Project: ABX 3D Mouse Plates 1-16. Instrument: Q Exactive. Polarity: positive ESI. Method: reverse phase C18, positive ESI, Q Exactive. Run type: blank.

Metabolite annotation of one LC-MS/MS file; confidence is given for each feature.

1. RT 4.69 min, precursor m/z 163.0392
163.0393/9999 [C9H7O3+ precursor]; 105.0337/2976 [C7H5O+ loss of C2H2O2]; 133.0286/1587 [C8H5O2+ loss of CH2O]; 57.0705/1294; 89.0599/1280; 135.0443/1265 [C8H7O2+ loss of CO]; 55.0548/579; 107.0493/573 [C7H7O+ loss of C2O2]; 95.0493/415; 62.9822/413; 107.0704/329; 135.0806/290; 101.0963/266; 116.9721/248
Identity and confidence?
Ion formula C9H7O3+; adduct and structure open.

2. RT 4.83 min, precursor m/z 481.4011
58.0657/9999 [C3H8N+]; 481.4013/7577 [C28H53N2O4+ precursor]; 140.1437/5458 [C9H18N+]; 227.2010/2744 [C14H27O2+]; 342.2646/1756 [C19H36NO4+ loss of C9H17N]; 89.0600/1462; 123.1167/1413 [C9H15+]; 409.1830/765; 121.0287/738; 90.0914/725 [C4H12NO+]; 409.1079/657; 62.9822/649; 256.9302/641; 57.0704/615 [C4H9+]
What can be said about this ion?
Ion C28H53N2O4+, likely [M+H]+ of C28H52N2O4; structure open. Likely class: Fatty Acyls.
Candidates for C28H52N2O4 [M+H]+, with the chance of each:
Bis(2,2,6,6-tetramethyl-4-piperidyl)sebacate, CC1(C)CC(OC(=O)CCCCCCCCC(=O)OC2CC(C)(C)NC(C)(C)C2)CC(C)(C)N1 (0.30)
none of these (0.70)

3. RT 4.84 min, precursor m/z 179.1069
179.1068/9999 [C11H15O2+ precursor]; 57.0341/8925 [C3H5O+ loss of C8H10O]; 151.0757/2842 [C9H11O2+ loss of C2H4]; 155.9337/2014; 163.0337/1525; 121.9729/1128; 95.0493/1089 [C6H7O+ loss of C5H8O]; 118.9672/1022; 119.9758/1014; 120.9651/1002; 117.0184/1000; 62.9823/692; 154.0284/690; 155.9751/643
What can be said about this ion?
Ion C11H15O2+, likely [M+H]+ of C11H14O2; structure open.

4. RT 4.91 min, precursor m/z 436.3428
149.0237/9999 [C8H5O3+]; 71.0860/1982 [C5H11+]; 167.0342/1872 [C8H7O4+]; 57.0705/1385 [C4H9+]; 121.0286/828; 62.9822/824; 393.1522/666; 405.1747/577; 307.0943/471; 148.9834/328; 365.1581/306
Annotation?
Ion formula C26H46NO4+; adduct and structure open. Likely class: Benzene and substituted derivatives.

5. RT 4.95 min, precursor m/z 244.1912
226.1808/9999 [C13H24NO2+ loss of H2O]; 100.1122/3105 [C6H14N+ loss of C7H12O3]; 180.1751/2832 [C12H22N+ loss of CH2O2 + H2O]; 83.0858/2539 [C6H11+ loss of C7H15NO3]; 201.0736/2433; 121.0285/2033; 163.1486/1983 [C12H19+ loss of CH7NO3]; 173.0785/1784; 123.0243/1677; 81.0703/1666 [C6H9+ loss of C7H17NO3]; 95.0859/1554 [C7H11+ loss of C6H15NO3]; 97.1015/1063 [C7H13+ loss of C6H13NO3]; 107.0856/1033 [C8H11+ loss of C5H15NO3]; 121.1013/973 [C9H13+ loss of C4H13NO3]
What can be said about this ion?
Ion C13H26NO3+, likely [M+H]+ of C13H25NO3; structure open. Likely class: Fatty Acyls.
Candidates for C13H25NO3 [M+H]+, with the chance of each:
13-amino-13-oxotridecanoic acid, NC(=O)CCCCCCCCCCCC(=O)O (in silico) (0.21)
none of these (0.79)

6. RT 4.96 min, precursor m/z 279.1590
149.0237/9999 [C8H5O3+ loss of C8H18O]; 207.0972/1719; 219.0577/897; 57.0705/890 [C4H9+]; 71.0859/448 [C5H11+]; 167.0341/435 [C8H7O4+ loss of C8H16]; 150.0271/373; 279.1584/330 [C16H23O4+ precursor]; 62.9823/301
Which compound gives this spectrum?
Ion C16H23O4+, likely [M+H]+ of C16H22O4; structure open.
Candidates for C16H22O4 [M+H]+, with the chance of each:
Dibutyl phthalate, CCCCOC(=O)c1ccccc1C(=O)OCCCC (0.30)
Diisobutyl phthalate, CC(C)COC(=O)c1ccccc1C(=O)OCC(C)C (0.11)
none of these (0.59)

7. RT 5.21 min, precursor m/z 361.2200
129.0185/9999 [C5H5O4+]; 185.0812/4755 [C9H13O4+ loss of C9H20O3]; 121.0286/1734; 157.0136/600 [C6H5O5+]; 139.0031/572; 57.0704/466 [C4H9+ from *CCCC]; 289.0870/440; 215.0692/378
Which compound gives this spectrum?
[M+H]+, C18H32O7, C(=O)(OCCCC)C(O)(CC(=O)OCCCC)CC(=O)OCCCC, Tributyl citrate [level 2]. (Organic acids and derivatives / Carboxylic acids and derivatives)

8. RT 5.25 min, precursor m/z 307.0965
121.0286/9999; 307.0963/6176 [C19H15O4+ precursor]; 213.0550/3686 [C13H9O3+ loss of C6H6O]
What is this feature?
Ion C19H15O4+, likely [M+H]+ of C19H14O4; structure open.
Candidates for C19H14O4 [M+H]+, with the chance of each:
O=C(c1ccc(O)cc1)c1ccc(O)cc1-c1ccc(O)cc1 (0.11)
[4-(4-hydroxyphenoxy)phenyl]-(4-hydroxyphenyl)methanone, O=C(c1ccc(O)cc1)c1ccc(Oc2ccc(O)cc2)cc1 (0.04)
O=C(c1ccc(O)cc1)c1ccc(O)c(-c2ccc(O)cc2)c1 (0.03)
none of these (0.82)

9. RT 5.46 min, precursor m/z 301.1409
301.1412/9999 [C16H22NaO4+ precursor]; 121.0286/2710; 215.0708/2602; 89.0599/1280; 133.0859/767; 194.0100/549; 268.9802/415; 283.1750/380; 84.9599/363; 245.0789/353 [C12H14NaO4+ loss of C4H8]; 216.0754/331; 177.1128/153; 56.9653/148; 135.0441/145 [C8H7O2+ loss of C8H15NaO2]
Which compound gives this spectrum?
Ion C16H22NaO4+, likely [M+Na]+ of C16H22O4; structure open.
Candidates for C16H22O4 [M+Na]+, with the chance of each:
Dibutyl phthalate, CCCCOC(=O)c1ccccc1C(=O)OCCCC (0.21)
Diisobutyl phthalate, CC(C)COC(=O)c1ccccc1C(=O)OCC(C)C (0.04)
none of these (0.75)

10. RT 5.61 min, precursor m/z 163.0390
163.0394/9999 [C9H7O3+ precursor]; 105.0337/4807 [C7H5O+ loss of C2H2O2]; 133.0287/1376 [C8H5O2+ loss of CH2O]; 107.0493/1363 [C7H7O+ loss of C2O2]; 135.0443/1138 [C8H7O2+ loss of CO]; 89.0599/1119; 57.0705/1058; 135.0807/838; 149.9408/592; 116.9721/558; 117.9799/463; 145.0649/462; 55.0548/449; 95.0493/419
Identity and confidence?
Ion formula C9H7O3+; adduct and structure open.

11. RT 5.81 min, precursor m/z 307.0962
121.0286/9999; 307.0962/6088 [C19H15O4+ precursor]; 213.0550/3493 [C13H9O3+ loss of C6H6O]
Identity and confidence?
Ion C19H15O4+, likely [M+H]+ of C19H14O4; structure open. Likely class: Benzene and substituted derivatives.
Candidates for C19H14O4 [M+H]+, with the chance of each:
O=C(c1ccc(O)cc1)c1ccc(O)cc1-c1ccc(O)cc1 (0.11)
[4-(4-hydroxyphenoxy)phenyl]-(4-hydroxyphenyl)methanone, O=C(c1ccc(O)cc1)c1ccc(Oc2ccc(O)cc2)cc1 (0.04)
O=C(c1ccc(O)cc1)c1ccc(O)c(-c2ccc(O)cc2)c1 (0.03)
none of these (0.82)

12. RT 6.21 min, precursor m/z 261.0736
261.0736/9999 [C12H14NaO5+ precursor]; 149.0236/5016 [C8H5O3+ loss of C4H9NaO2]; 219.0471/1760; 57.0704/1496 [C4H9+]; 71.0859/1386 [C5H11+ loss of C7H3NaO5]; 113.0577/1191 [C4H10NaO2+ loss of C8H4O3]; 233.0699/1168; 163.0278/1096; 56.9653/1063; 229.0692/897; 141.0005/601; 95.0494/547 [C6H7O+ loss of C6H7NaO4]; 173.0794/418; 251.1167/397
Best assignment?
Ion C12H14NaO5+, likely [M+Na]+ of C12H14O5; structure open. Likely class: Benzene and substituted derivatives.
Candidates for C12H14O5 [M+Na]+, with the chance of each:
2-butylperoxycarbonylbenzoic acid, CCCCOOC(=O)c1ccccc1C(=O)O (0.30)
none of these (0.70)

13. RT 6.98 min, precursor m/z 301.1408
301.1412/9999 [C16H22NaO4+ precursor]; 121.0287/1394; 215.0704/1241; 194.0098/723; 89.0598/613; 268.9778/408; 245.0792/396 [C12H14NaO4+ loss of C4H8]; 133.0865/345; 195.0119/287; 135.0446/264 [C8H7O2+ loss of C8H15NaO2]; 84.9601/245; 57.0704/113 [C4H9+]; 196.0044/103; 246.8898/103
What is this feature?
Ion C16H22NaO4+, likely [M+Na]+ of C16H22O4; structure open.
Candidates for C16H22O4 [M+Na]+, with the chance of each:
Dibutyl phthalate, CCCCOC(=O)c1ccccc1C(=O)OCCCC (0.22)
Diisobutyl phthalate, CC(C)COC(=O)c1ccccc1C(=O)OCC(C)C (0.04)
none of these (0.74)

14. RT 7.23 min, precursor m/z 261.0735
261.0743/9999 [C12H14NaO5+ precursor]; 149.0237/5744 [C8H5O3+ loss of C4H9NaO2]; 57.0705/1527 [C4H9+]; 113.0576/1327 [C4H10NaO2+ loss of C8H4O3]; 71.0859/1276 [C5H11+ loss of C7H3NaO5]; 219.0479/843; 129.0186/829 [C5H5O4+ loss of C7H9NaO]; 229.0677/446; 62.9822/395; 130.0219/360; 163.0280/344; 174.9465/333; 199.1697/332; 233.1060/322
What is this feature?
Ion C12H14NaO5+, likely [M+Na]+ of C12H14O5; structure open. Likely class: Benzene and substituted derivatives.
Candidates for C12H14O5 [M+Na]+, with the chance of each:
2-butylperoxycarbonylbenzoic acid, CCCCOOC(=O)c1ccccc1C(=O)O (0.30)
none of these (0.70)

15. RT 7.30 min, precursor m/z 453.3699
210.1857/9999 [C13H24NO+]; 227.2128/2141 [C13H27N2O+]; 409.1078/1218; 121.0287/787; 226.1807/764 [C13H24NO2+]; 209.2021/539 [C13H25N2+]; 211.1891/483
Which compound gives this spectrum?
Best ion formula, uncertain: C26H49N2O4+.

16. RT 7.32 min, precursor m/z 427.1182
121.0286/9999; 427.1186/4165 [C26H19O6+ precursor]; 333.0761/2788 [C20H13O5+ loss of C6H6O]; 409.1078/2230 [C26H17O5+ loss of H2O]; 366.1978/759; 410.1120/327; 122.0319/305
Which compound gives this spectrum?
Best ion formula, uncertain: C26H19O6+.

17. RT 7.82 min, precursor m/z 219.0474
95.0493/9999 [C6H7O+ loss of C6H4OS]; 141.0006/9628 [C6H5O2S+ from *S(=O)(=O)c1ccccc1]; 219.0478/6342 [C12H11O2S+ precursor]; 105.0449/1548; 77.0388/691 [C6H5+ phenyl]; 53.0392/459 [C4H5+ loss of C8H6O2S]
Identity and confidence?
C12H10O2S, seen as [M+H]+. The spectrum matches Diphenylsulfone, c1(S(=O)(=O)c2ccccc2)ccccc1 (MSI level 2).

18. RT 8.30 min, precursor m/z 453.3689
210.1856/9999 [C13H24NO+]; 413.2669/5385; 227.2130/1932 [C13H27N2O+]; 89.0598/1156; 60.0812/1012 [C3H10N+]; 62.9822/999; 62.0605/853 [C2H8NO+]; 301.1420/828; 57.0705/496 [C4H9+]; 199.1700/413 [C12H23O2+]; 209.2022/403 [C13H25N2+]; 417.3493/340; 226.1801/319; 418.3301/317
What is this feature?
Ion formula C26H49N2O4+; adduct and structure open. This ion alone may not settle the call.

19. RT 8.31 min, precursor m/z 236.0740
219.0480/9999 [C12H11O2S+ loss of NH3]; 141.0005/4196 [C6H5O2S+ loss of C6H9N]; 95.0494/2693 [C6H7O+ loss of C6H7NOS]; 62.9822/1876; 116.0530/1610 [C5H10NS+ loss of C7H4O2]; 57.0704/1476 [C4H9+ loss of C8H5NO2S]; 179.1068/1315; 223.0634/733; 165.0188/690; 172.1161/680; 218.1537/676; 95.0857/668 [C7H11+ loss of C5H3NO2S]; 132.9875/641; 118.9716/622
Best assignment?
Ion C12H14NO2S+, likely [M+H]+ of C12H13NO2S; structure open.

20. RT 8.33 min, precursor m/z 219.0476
95.0492/9999 [C6H7O+ loss of C6H4OS]; 141.0006/8949 [C6H5O2S+ from *S(=O)(=O)c1ccccc1]; 219.0477/5786 [C12H11O2S+ precursor]; 105.0449/1494; 77.0388/673 [C6H5+ phenyl]; 53.0392/442 [C4H5+ loss of C8H6O2S]
Identity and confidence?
Level 2: Diphenylsulfone | C12H10O2S | [M+H]+ | O=S(=O)(c1ccccc1)c1ccccc1. (Benzene and substituted derivatives) May be an in-source fragment of 19.

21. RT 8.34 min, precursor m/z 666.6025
283.2633/9999 [C18H35O2+]; 309.2789/7455 [C20H37O2+]; 311.2948/1533 [C20H39O2+]; 666.6105/1482 [C41H80NO5+ precursor]; 69.0703/872 [C5H9+]; 284.2664/788; 95.0858/429 [C7H11+]; 83.0860/421 [C6H11+]; 55.0547/420 [C4H7+]; 310.2822/403; 71.0859/383; 281.2485/354; 67.0546/343; 57.0705/327
Which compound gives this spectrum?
Ion C41H80NO5+, likely [M+NH4]+ of C41H76O5; structure open.

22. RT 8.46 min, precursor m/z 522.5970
522.5979/9999 [C36H76N+ precursor]; 74.0968/451 [C4H12N+]; 298.3471/400 [C20H44N+]; 270.3155/267 [C18H40N+]; 57.0703/250 [C4H9+]; 71.0859/164 [C5H11+]; 62.9821/66; 266.9576/56; 60.0812/56 [C3H10N+]; 85.1015/53 [C6H13+]
Identity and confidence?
Ion formula C36H76N+; adduct and structure open.

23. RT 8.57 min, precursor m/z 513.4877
283.2635/9999 [C18H35O2+]; 311.2944/3088 [C20H39O2+]; 255.2319/2236 [C16H31O2+]; 89.0600/906; 57.0705/795 [C4H9+]; 95.0857/652 [C7H11+]; 62.9823/634; 284.2679/618; 71.0859/599 [C5H11+]; 85.1014/370
Best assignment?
Ion formula C32H65O4+; adduct and structure open.

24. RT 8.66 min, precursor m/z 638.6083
283.2634/9999 [C18H35O2+]; 311.2943/9276 [C20H39O2+]; 638.6162/1699 [C40H80NO4+ precursor]; 413.2675/1377; 62.9823/1108; 414.2722/1061; 57.0704/862 [C4H9+]; 312.2983/468; 284.2669/416; 71.0858/365; 95.0858/363; 59.0496/347; 85.1016/304
Best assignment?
Ion formula C40H80NO4+; adduct and structure open.

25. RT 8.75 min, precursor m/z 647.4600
57.0705/9999 [C4H9+]; 147.1168/9442 [C11H15+]; 647.4590/8866 [C42H64O3P+ precursor]; 291.1149/5659 [C16H20O3P+]; 347.1796/3659; 235.0525/3296 [C12H12O3P+]; 441.2917/2491; 161.1327/947 [C12H17+]; 91.0543/690 [C7H7+]; 578.4434/646; 413.2653/626; 62.9822/618; 385.2292/617; 452.3603/581
Annotation?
Ion C42H64O3P+, likely [M+H]+ of C42H63O3P; structure open. Likely class: Benzene and substituted derivatives.
Candidates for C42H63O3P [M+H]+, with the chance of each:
Irgafos 168, CC(C)(C)c1ccc(OP(Oc2ccc(C(C)(C)C)cc2C(C)(C)C)Oc2ccc(C(C)(C)C)cc2C(C)(C)C)c(C(C)(C)C)c1 (0.30)
tris(3,5-ditert-butylphenyl) phosphite, CC(C)(C)c1cc(OP(Oc2cc(C(C)(C)C)cc(C(C)(C)C)c2)Oc2cc(C(C)(C)C)cc(C(C)(C)C)c2)cc(C(C)(C)C)c1 (0.07)
none of these (0.63)

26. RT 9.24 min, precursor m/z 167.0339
149.0237/9999 [C8H5O3+ loss of H2O]; 150.0270/422; 120.0810/356; 95.0493/303
Annotation?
Ion C8H7O4+, likely [M+H]+ of C8H6O4; structure open.

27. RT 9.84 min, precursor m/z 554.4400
340.3216/9999 [C21H42NO2+]; 283.2637/6323 [C18H35O2+]; 102.0916/4489 [C5H12NO+]; 123.1171/3925 [C9H15+]; 62.9822/2331; 81.0703/2041 [C6H9+]; 554.4440/1983 [C32H60NO6+ precursor]; 341.3262/1688; 148.9823/708; 89.0598/662; 255.2324/585 [C16H31O2+]; 115.0387/550 [C5H7O3+]; 71.0862/539 [C5H11+]; 95.0854/524 [C7H11+]
Annotation?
Ion formula C32H60NO6+; adduct and structure open. Likely class: Fatty Acyls.

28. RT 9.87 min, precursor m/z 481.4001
58.0657/9999 [C3H8N+]; 481.4014/8285 [C28H53N2O4+ precursor]; 140.1437/5654 [C9H18N+]; 123.1172/973 [C9H15+]; 342.2654/941 [C19H36NO4+ loss of C9H17N]; 62.9822/912; 84.0810/748 [C5H10N+]; 121.0285/654; 413.2678/611; 81.0702/382; 210.1857/376
What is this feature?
Ion C28H53N2O4+, likely [M+H]+ of C28H52N2O4; structure open. Likely class: Fatty Acyls.
Candidates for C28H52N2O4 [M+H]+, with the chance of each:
Bis(2,2,6,6-tetramethyl-4-piperidyl)sebacate, CC1(C)CC(OC(=O)CCCCCCCCC(=O)OC2CC(C)(C)NC(C)(C)C2)CC(C)(C)N1 (0.30)
none of these (0.70)

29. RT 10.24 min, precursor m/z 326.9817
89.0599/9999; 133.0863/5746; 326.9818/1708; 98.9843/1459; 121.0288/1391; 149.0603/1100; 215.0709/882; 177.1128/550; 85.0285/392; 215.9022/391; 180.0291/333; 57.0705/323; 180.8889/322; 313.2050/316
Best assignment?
No annotation.

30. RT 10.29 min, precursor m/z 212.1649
212.1648/9999 [C12H22NO2+ precursor]; 166.1592/6850 [C11H20N+ loss of CH2O2]; 83.0858/6044 [C6H11+ loss of C6H11NO2]; 149.1329/5966 [C11H17+ loss of CH5NO2]; 81.0702/3811 [C6H9+ loss of C6H13NO2]; 145.0428/3596; 69.0702/3545 [C5H9+ loss of C7H13NO2]; 93.0701/3510 [C7H9+ loss of C5H13NO2]; 107.0854/3005 [C8H11+ loss of C4H11NO2]; 129.0480/2405; 121.1014/2322 [C9H13+ loss of C3H9NO2]; 67.0547/2217 [C5H7+ loss of C7H15NO2]; 180.0661/2169; 84.9599/2164
Best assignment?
Ion formula C12H22NO2+; adduct and structure open.
Candidates, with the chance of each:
azacyclotridecane-2,13-dione, O=C1CCCCCCCCCCC(=O)N1 as [M+H]+ (0.16)
12-amino-12-oxododecanoic acid, NC(=O)CCCCCCCCCCC(=O)O as [M+H-H2O]+ (in silico) (0.09)
none of these (0.75)

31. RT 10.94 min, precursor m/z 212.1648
212.1645/9999 [C12H22NO2+ precursor]; 166.1595/7035 [C11H20N+ loss of CH2O2]; 149.1328/5610 [C11H17+ loss of CH5NO2]; 93.0703/4296 [C7H9+ loss of C5H13NO2]; 69.0703/3947 [C5H9+ loss of C7H13NO2]; 83.0858/3720 [C6H11+ loss of C6H11NO2]; 107.0855/3662 [C8H11+ loss of C4H11NO2]; 81.0702/3525 [C6H9+ loss of C6H13NO2]; 95.0857/3078 [C7H11+ loss of C5H11NO2]; 97.0652/2942 [C6H9O+ loss of C6H13NO]; 145.0431/2414; 91.0544/2344 [C7H7+ loss of C5H15NO2]; 57.0705/2263 [C4H9+ loss of C8H13NO2]; 67.0547/2215 [C5H7+ loss of C7H15NO2]
Which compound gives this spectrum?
Ion formula C12H22NO2+; adduct and structure open.

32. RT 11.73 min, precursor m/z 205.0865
149.0237/9999 [C8H5O3+ loss of C4H8]; 57.0704/2512 [C4H9+ loss of C8H4O3]; 56.9654/1095; 159.0130/975; 205.0860/585 [C12H13O3+ precursor]; 62.9822/483; 113.9639/482; 177.9560/415
Annotation?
Ion formula C12H13O3+; adduct and structure open.

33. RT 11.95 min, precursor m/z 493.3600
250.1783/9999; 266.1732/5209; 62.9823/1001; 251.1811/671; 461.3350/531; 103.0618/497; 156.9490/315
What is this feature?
No confident match or formula.
